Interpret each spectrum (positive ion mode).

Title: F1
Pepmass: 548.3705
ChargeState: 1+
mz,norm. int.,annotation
72.0806,7,C4H10N+
144.1019,8,C7H14NO2+
160.0968,5,C7H14NO3+
184.0733,40,C5H15NO4P+
232.1543,5,C11H22NO4+
236.1492,100,
237.1523,7,
357.2551,7,C20H38O3P+
512.3940,34,
513.3978,9,
530.3844,4,
//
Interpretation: lysophosphatidylcholine; LPC 20:2; C28H54NO7P; [M+H]+. RT 1121 s.

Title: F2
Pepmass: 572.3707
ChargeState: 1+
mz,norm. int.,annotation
86.0963,10,C5H12N+
104.1069,35,C5H14NO+
125.0001,7,C2H6O4P+
184.0736,100,C5H15NO4P+
//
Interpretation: LPC 22:4, C30H54NO7P, [M+H]+; lysophosphatidylcholine by its class-specific fragments. RT 1122 s.

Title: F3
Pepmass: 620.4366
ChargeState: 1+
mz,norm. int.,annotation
57.0697,16,C4H9+
87.0440,15,C4H7O2+
89.0596,100,C4H9O2+
121.0648,45,C8H9O+
133.0860,66,C6H13O3+
147.0805,28,C10H11O+
149.0962,10,C10H13O+
165.0911,26,C10H13O2+
177.1120,9,C8H17O4+
184.0735,13,
233.1902,88,C16H25O+
234.1935,14,
277.2164,64,C18H29O2+
278.2191,12,
//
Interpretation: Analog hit: Nonoxynol-9 | CCCCCCCCCc1ccc(OCCOCCOCCOCCOCCOCCOCCOCCOCCO)cc1 | [M+NH4]+ | delta -14.0157 | -CH2. Ion C32H62NO10+, neutral C32H58O10. Most simply one CH2 fewer (demethylated form or lower homolog), position undetermined. The scaffold is a hypothesis. RT 1124 s.

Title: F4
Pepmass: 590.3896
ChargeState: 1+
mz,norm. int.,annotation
57.0697,11,C4H9+
87.0439,44,C4H7O2+
89.0596,16,C4H9O2+
103.0388,100,C4H7O3+
121.0647,26,C8H9O+
131.0703,15,C6H11O3+
133.0859,11,C6H13O3+
135.0804,7,C9H11O+
147.0653,9,C6H11O4+
147.0805,15,C10H11O+
165.0910,17,C10H13O2+
184.0734,6,
233.1899,45,C16H25O+
277.2163,36,C18H29O2+
//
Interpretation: C30H56NO10+; most likely C30H52O10 as [M+NH4]+. No structure assigned. Likely class: Benzene and substituted derivatives. RT 1129 s.
Candidates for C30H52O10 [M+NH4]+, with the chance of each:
  CC(C)(C)CC(C)(C)c1ccc(OCCOCCOCCOCCOCCOCCOCCOCC(=O)O)cc1 (in silico): 0.18
  CCCCCCCCc1ccc(OCCOCCOCCOCCOCCOCCOCCOCC(=O)O)cc1: 0.07
  other: 0.75

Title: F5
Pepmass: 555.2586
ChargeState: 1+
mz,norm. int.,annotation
69.0697,16,C5H9+
149.0234,100,C8H5O3+
167.0340,7,C8H7O4+
199.0755,10,C13H11O2+
217.0859,54,C13H13O3+
235.0964,12,C13H15O4+
253.1071,33,C13H17O5+
383.1127,13,C21H19O7+
401.1234,13,C21H21O8+
//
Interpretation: The ion is best explained as C31H39O9+. RT 1130 s.

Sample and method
Source given for the study: environmental samples
Mass spectrometer: Q Exactive
Preparation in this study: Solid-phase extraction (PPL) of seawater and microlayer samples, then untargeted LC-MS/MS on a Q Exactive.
Setting: seaspray mesocosm
Extract: solid-phase extraction (PPL)
Material: total organic matter
Project: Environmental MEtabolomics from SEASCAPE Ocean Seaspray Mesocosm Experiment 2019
